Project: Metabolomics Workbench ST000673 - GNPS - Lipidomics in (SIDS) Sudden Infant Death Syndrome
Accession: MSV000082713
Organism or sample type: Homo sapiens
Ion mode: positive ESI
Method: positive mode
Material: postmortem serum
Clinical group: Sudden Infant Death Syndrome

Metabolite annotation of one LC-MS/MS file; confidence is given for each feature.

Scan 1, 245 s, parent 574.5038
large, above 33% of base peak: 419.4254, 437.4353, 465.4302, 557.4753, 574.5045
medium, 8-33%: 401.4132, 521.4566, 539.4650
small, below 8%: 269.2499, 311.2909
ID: Ion C33H68NO6+, likely [M+NH4]+ of C33H64O6; structure open.
Peak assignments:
437.4353 C29H57O2+
465.4302 C30H57O3+
521.4566 C33H61O4+ (2 H2O + NH3 lost)
539.4650 C33H63O5+ (H2O + NH3 lost)
557.4753 C33H65O6+ (NH3 lost)
574.5045 precursor

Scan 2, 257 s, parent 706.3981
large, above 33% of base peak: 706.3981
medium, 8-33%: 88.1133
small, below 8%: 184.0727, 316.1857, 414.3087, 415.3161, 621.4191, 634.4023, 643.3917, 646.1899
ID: No annotation.

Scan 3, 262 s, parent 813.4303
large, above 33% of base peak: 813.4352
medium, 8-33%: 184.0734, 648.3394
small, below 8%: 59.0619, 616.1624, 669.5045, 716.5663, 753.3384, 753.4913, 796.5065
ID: Unassigned.

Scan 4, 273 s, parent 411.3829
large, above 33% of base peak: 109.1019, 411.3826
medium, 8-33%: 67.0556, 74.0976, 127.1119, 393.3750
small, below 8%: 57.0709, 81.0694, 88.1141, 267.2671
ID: Ion formula C26H51O3+; adduct and structure open. Likely class: Fatty Acyls.
Peak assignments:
57.0709 C4H9+
81.0694 C6H9+
109.1019 C8H13+
127.1119 C8H15O+
267.2671 C18H35O+
393.3750 C26H49O2+ (H2O lost)
411.3826 precursor

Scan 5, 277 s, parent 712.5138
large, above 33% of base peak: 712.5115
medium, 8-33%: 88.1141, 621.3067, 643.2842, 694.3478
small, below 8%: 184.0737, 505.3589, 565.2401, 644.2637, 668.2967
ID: No confident match or formula.
